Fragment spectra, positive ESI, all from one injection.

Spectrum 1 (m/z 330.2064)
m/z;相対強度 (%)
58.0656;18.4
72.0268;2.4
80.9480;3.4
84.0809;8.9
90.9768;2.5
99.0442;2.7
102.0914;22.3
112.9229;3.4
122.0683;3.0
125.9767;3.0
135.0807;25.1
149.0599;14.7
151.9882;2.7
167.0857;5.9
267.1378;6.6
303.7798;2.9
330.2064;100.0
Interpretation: C20H28NO3+; most likely C20H27NO3 as [M+H]+. No structure assigned. RT 3.4 min.
Assigned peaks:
58.0656 = C3H8N+
84.0809 = C5H10N+
99.0442 = C5H7O2+
102.0914 = C5H12NO+
135.0807 = C9H11O+
149.0599 = C9H9O2+
167.0857 = C13H11+
267.1378 = C18H19O2+
330.2064 = C20H28NO3+ (precursor)
Candidates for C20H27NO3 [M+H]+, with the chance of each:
CN(C)CC(O)COc1ccc(C(C)(C)c2ccc(O)cc2)cc1 (48%)
COc1cccc(CCc2ccccc2OCC(O)CN(C)C)c1 (20%)
something else (32%)

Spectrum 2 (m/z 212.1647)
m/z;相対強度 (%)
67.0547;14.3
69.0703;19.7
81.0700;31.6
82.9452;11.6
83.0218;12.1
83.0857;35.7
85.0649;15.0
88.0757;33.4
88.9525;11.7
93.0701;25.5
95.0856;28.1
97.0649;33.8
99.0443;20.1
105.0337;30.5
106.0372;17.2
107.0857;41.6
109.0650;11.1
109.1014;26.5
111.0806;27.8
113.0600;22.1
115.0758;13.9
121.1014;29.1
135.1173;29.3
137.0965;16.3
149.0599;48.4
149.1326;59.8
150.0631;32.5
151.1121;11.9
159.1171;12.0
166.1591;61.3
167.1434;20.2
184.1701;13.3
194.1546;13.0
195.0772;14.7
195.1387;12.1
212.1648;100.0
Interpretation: The ion is C12H22NO2+. RT 3.5 min.
Assigned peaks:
67.0547 = C5H7+
69.0703 = C5H9+
81.0700 = C6H9+
83.0857 = C6H11+
85.0649 = C5H9O+
88.0757 = C4H10NO+
93.0701 = C7H9+
95.0856 = C7H11+
97.0649 = C6H9O+
99.0443 = C5H7O2+
105.0337 = C7H5O+
107.0857 = C8H11+
109.0650 = C7H9O+
109.1014 = C8H13+
111.0806 = C7H11O+
113.0600 = C6H9O2+
115.0758 = C6H11O2+
121.1014 = C9H13+
135.1173 = C10H15+
137.0965 = C9H13O+
149.1326 = C11H17+
151.1121 = C10H15O+
159.1171 = C12H15+
166.1591 = C11H20N+
167.1434 = C11H19O+
184.1701 = C11H22NO+
194.1546 = C12H20NO+
195.1387 = C12H19O2+
212.1648 = C12H22NO2+ (precursor)

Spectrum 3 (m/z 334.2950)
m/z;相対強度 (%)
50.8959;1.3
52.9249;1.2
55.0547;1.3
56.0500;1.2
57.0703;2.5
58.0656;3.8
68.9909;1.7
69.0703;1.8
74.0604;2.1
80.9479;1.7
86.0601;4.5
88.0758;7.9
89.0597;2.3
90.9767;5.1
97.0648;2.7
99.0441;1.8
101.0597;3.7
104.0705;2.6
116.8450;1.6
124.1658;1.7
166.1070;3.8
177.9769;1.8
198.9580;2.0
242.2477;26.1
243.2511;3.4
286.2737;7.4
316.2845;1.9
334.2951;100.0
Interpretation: The ion is C18H40NO4+. RT 4.3 min.
Assigned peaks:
55.0547 = C4H7+
56.0500 = C3H6N+
57.0703 = C4H9+
58.0656 = C3H8N+
69.0703 = C5H9+
74.0604 = C3H8NO+
86.0601 = C4H8NO+
88.0758 = C4H10NO+
97.0648 = C6H9O+
99.0441 = C5H7O2+
101.0597 = C5H9O2+
104.0705 = C4H10NO2+
166.1070 = C6H16NO4+
242.2477 = C15H32NO+
286.2737 = C17H36NO2+
316.2845 = C18H38NO3+
334.2951 = C18H40NO4+ (precursor)

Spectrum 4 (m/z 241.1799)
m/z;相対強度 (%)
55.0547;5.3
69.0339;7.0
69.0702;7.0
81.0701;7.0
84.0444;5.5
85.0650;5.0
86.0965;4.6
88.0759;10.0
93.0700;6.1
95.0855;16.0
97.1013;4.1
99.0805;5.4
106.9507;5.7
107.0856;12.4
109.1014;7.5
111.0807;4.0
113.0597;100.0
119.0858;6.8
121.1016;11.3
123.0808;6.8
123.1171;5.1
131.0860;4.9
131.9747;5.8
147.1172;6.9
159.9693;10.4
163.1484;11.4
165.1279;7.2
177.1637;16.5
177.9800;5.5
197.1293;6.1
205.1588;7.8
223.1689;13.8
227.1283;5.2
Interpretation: The ion is C14H25O3+. RT 4.3 min.
Assigned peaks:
55.0547 = C4H7+
69.0339 = C4H5O+
69.0702 = C5H9+
81.0701 = C6H9+
85.0650 = C5H9O+
93.0700 = C7H9+
95.0855 = C7H11+
97.1013 = C7H13+
99.0805 = C6H11O+
107.0856 = C8H11+
109.1014 = C8H13+
111.0807 = C7H11O+
113.0597 = C6H9O2+
119.0858 = C9H11+
121.1016 = C9H13+
123.0808 = C8H11O+
123.1171 = C9H15+
131.0860 = C10H11+
147.1172 = C11H15+
163.1484 = C12H19+
165.1279 = C11H17O+
177.1637 = C13H21+
205.1588 = C14H21O+
223.1689 = C14H23O2+

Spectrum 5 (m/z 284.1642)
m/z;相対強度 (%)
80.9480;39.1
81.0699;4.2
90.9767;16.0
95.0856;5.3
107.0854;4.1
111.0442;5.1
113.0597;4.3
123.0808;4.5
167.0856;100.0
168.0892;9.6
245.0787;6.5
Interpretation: The ion is C18H22NO2+. RT 4.5 min.
Assigned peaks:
81.0699 = C6H9+
95.0856 = C7H11+
107.0854 = C8H11+
111.0442 = C6H7O2+
113.0597 = C6H9O2+
123.0808 = C8H11O+
167.0856 = C13H11+
Candidates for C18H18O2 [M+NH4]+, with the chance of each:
benzhydryl 3-methylbut-2-enoate, CC(C)=CC(=O)OC(c1ccccc1)c1ccccc1 (15%)
CC=C(C)C(=O)OC(c1ccccc1)c1ccccc1 (in silico) (4%)
something else (81%)

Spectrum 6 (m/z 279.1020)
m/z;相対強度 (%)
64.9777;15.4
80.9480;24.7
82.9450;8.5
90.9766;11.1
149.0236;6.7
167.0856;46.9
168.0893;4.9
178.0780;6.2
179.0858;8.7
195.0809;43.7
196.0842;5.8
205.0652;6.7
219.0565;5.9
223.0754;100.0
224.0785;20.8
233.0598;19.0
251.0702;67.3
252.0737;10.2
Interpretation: Best ion formula, uncertain: C18H15O3+. RT 5.4 min.
Assigned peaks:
149.0236 = C8H5O3+
167.0856 = C13H11+
179.0858 = C14H11+
195.0809 = C14H11O+
205.0652 = C15H9O+
223.0754 = C15H11O2+
233.0598 = C16H9O2+
251.0702 = C16H11O3+

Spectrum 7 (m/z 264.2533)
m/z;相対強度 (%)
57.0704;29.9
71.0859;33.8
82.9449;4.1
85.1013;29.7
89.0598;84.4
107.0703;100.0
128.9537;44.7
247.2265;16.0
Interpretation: C14H34NO3+; most likely C14H30O3 as [M+NH4]+. No structure assigned. Class: Organooxygen compounds. RT 5.4 min.
Assigned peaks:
57.0704 = C4H9+
71.0859 = C5H11+
85.1013 = C6H13+
107.0703 = C4H11O3+
247.2265 = C14H31O3+
Candidates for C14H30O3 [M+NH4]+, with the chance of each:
2-(2-decoxyethoxy)ethanol, CCCCCCCCCCOCCOCCO (40%)
2-[2-(8-methylnonoxy)ethoxy]ethanol, CC(C)CCCCCCCOCCOCCO (9%)
2-[2-(7-methylnonoxy)ethoxy]ethanol, CCC(C)CCCCCCOCCOCCO (4%)
2-[2-(3-methylnonoxy)ethoxy]ethanol, CCCCCCC(C)CCOCCOCCO (3%)
something else (44%)

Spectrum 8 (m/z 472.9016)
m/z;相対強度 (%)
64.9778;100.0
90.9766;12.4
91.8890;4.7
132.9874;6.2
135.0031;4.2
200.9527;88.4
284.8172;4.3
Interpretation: Not annotated. RT 6.4 min.

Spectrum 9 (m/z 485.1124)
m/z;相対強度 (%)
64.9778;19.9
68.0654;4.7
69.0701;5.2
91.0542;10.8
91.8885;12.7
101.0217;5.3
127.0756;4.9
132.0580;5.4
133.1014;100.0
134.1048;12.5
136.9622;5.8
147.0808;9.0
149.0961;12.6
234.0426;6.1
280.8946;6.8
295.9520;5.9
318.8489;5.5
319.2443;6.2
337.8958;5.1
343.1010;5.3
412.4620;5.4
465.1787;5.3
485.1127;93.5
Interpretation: The ion is C23H21F3N2NaO3S+. Another ion of the same compound would help confirm this. RT 6.4 min.
Assigned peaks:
69.0701 = C5H9+
91.0542 = C7H7+
127.0756 = C7H11O2+
149.0961 = C10H13O+
343.1010 = C20H14F2N2Na+
485.1127 = C23H21F3N2NaO3S+ (precursor)

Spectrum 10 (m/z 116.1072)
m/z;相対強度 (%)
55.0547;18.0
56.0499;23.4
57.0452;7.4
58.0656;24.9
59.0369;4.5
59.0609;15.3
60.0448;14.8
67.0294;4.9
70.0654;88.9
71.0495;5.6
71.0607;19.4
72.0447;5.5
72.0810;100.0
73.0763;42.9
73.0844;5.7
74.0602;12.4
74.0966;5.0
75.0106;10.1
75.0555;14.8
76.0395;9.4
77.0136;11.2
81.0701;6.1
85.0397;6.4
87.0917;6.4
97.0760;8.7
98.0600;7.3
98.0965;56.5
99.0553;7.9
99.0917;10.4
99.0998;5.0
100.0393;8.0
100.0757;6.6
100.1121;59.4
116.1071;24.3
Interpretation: The ion is C6H14NO+. RT 7.6 min.
Assigned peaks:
55.0547 = C4H7+
56.0499 = C3H6N+
58.0656 = C3H8N+
60.0448 = C2H6NO+
70.0654 = C4H8N+
71.0495 = C4H7O+
72.0447 = C3H6NO+
72.0810 = C4H10N+
74.0602 = C3H8NO+
74.0966 = C4H12N+
81.0701 = C6H9+
98.0965 = C6H12N+
100.0757 = C5H10NO+
116.1071 = C6H14NO+ (precursor)

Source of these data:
This injection: blank injection
